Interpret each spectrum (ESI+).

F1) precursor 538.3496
86.096 68 C5H12N+
104.107 605 C5H14NO+
184.073 999 C5H15NO4P+
520.342 43
538.348 152 precursor
Result: Lipid LPC 18:1;O (C26H52NO8P, [M+H]+); chains and positions are not fixed. Estimated probability 0.91. Retention time: 835 s.

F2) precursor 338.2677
60.045 61 C2H6NO+
67.055 87 C5H7+
81.070 166 C6H9+
85.065 37 C5H9O+
95.085 165 C7H11+
97.101 31 C7H13+
100.112 100 C6H14N+
109.101 61 C8H13+
123.117 78 C9H15+
137.132 66 C10H17+
142.123 65 C8H16NO+
154.123 41 C9H16NO+
172.132 99 C9H18NO2+
173.132 43 C13H17+
196.134 38 C11H18NO2+
261.220 79 C18H29O+ loss of C2H7NO2
278.248 52 C18H32NO+ loss of C2H4O2
279.231 153 C18H31O2+ loss of C2H5NO
296.258 332 C18H34NO2+ loss of C2H2O
318.801 29
320.259 93 C20H34NO2+ loss of H2O
338.269 999 precursor
Result: The ion is C20H36NO3+. Estimated probability 0.99. Retention time: 837 s.

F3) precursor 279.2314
67.054 211 C5H7+
71.086 186 C5H11+
79.054 59 C6H7+
81.070 512 C6H9+
83.085 76 C6H11+
92.081 64
93.070 75 C7H9+
95.085 542 C7H11+
99.081 270 C6H11O+
107.085 112 C8H11+
109.101 315 C8H13+
113.096 56 C7H13O+
118.946 62
121.101 103 C9H13+
123.117 149 C9H15+
127.111 67 C8H15O+
135.117 160 C10H15+
137.132 106 C10H17+
147.117 167 C11H15+
161.133 99
163.148 75 C12H19+
165.127 89 C11H17O+
181.159 64 C12H21O+ loss of C6H10O
241.978 65
243.210 165 C18H27+ loss of 2 H2O
243.975 113
261.221 164 C18H29O+ loss of H2O
279.231 999 precursor
Result: The ion is C18H31O2+. Estimated probability 1.00. Retention time: 840 s.

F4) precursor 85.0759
56.050 41 C3H6N+ loss of CH3N
57.045 90 C2H5N2+ loss of C2H4
58.065 130 C3H8N+ loss of HCN
64.042 16
68.050 227 C4H6N+ loss of NH3
85.076 999 precursor
Result: The ion is C4H9N2+. Estimated probability 1.00. Retention time: 846 s.

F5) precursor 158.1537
57.070 56 C4H9+
77.103 24
79.909 22
102.091 263 C5H12NO+ loss of C4H8
103.978 31
115.964 30
116.107 27 C6H14NO+ loss of C3H6
158.154 999 precursor
Result: Ion C9H20NO+, likely [M+H]+ of C9H19NO; structure open. Estimated probability 0.95. Retention time: 847 s.

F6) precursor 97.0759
54.034 36 C3H4N+ loss of C2H5N
55.054 119 C4H7+ loss of CH2N2
56.050 211 C3H6N+ loss of C2H3N
57.058 35
60.039 19
69.045 32 C3H5N2+ loss of C2H4
70.065 143 C4H8N+ loss of HCN
80.050 56 C5H6N+ loss of NH3
82.052 31
97.076 999 precursor
Result: The ion is C5H9N2+. Estimated probability 1.00. Retention time: 848 s.

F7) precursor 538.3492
86.096 73 C5H12N+
92.082 22
104.107 999 C5H14NO+
184.073 995 C5H15NO4P+
258.111 37
264.268 38
520.338 98 C26H51NO7P+ loss of H2O
538.351 410 precursor
Result: Lipid LPC 18:1;O (C26H52NO8P, [M+H]+); chains and positions are not fixed. Estimated probability 0.91. Retention time: 849 s.

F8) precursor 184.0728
60.081 54 C3H10N+
71.073 7
86.096 267 C5H12N+ loss of H3PO4
91.012 6
92.078 12
98.984 8
104.107 6
118.967 9
119.968 6
125.000 132 C2H6O4P+ loss of C3H9N
142.986 6
184.073 999 precursor
Result: The ion is C5H15NO4P+. Estimated probability 1.00. Retention time: 850 s.

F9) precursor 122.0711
54.034 57 C3H4N+ loss of C3H4N2
68.050 58 C4H6N+ loss of C2H2N2
81.045 110 C4H5N2+ loss of C2H3N
82.052 60
83.047 26
95.060 136 C5H7N2+ loss of HCN
105.045 56 C6H5N2+ loss of NH3
118.070 31
122.071 999 precursor
Result: The ion is C6H8N3+. Estimated probability 1.00. Retention time: 852 s.

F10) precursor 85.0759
56.050 40 C3H6N+ loss of CH3N
57.045 61 C2H5N2+ loss of C2H4
58.065 135 C3H8N+ loss of HCN
68.050 271 C4H6N+ loss of NH3
71.062 21
75.106 24
85.076 999 precursor
Result: The ion is C4H9N2+. Estimated probability 1.00. Retention time: 853 s.

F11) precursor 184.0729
60.081 63 C3H10N+
71.073 8
86.096 267 C5H12N+ loss of H3PO4
92.078 12
98.984 6
112.071 6
118.967 7
119.967 7
125.000 130 C2H6O4P+ loss of C3H9N
184.073 999 precursor
Result: The ion is C5H15NO4P+. Estimated probability 1.00. Retention time: 856 s.

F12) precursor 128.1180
50.903 45
57.045 59 C2H5N2+ loss of C4H9N
58.065 62 C3H8N+ loss of C3H6N2
70.065 237 C4H8N+ loss of C2H6N2
111.092 999 C6H11N2+ loss of NH3
128.118 395 precursor
Result: The ion is C6H14N3+. Estimated probability 1.00. Retention time: 859 s.
Candidates for C6H13N3 [M+H]+, with the chance of each: (2-methyl-1,4,5,6-tetrahydropyrimidin-6-yl)methanamine, CC1=NCCC(CN)N1 (0.11) | 3-(3-aminopropylamino)propanenitrile, N#CCCNCCCN (0.06) | something else (0.83)

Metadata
Source: Homo sapiens
Sample metadata: material: cord serum; method: LC-MS/MS positive, data-dependent MS2 setting IE0
Dataset: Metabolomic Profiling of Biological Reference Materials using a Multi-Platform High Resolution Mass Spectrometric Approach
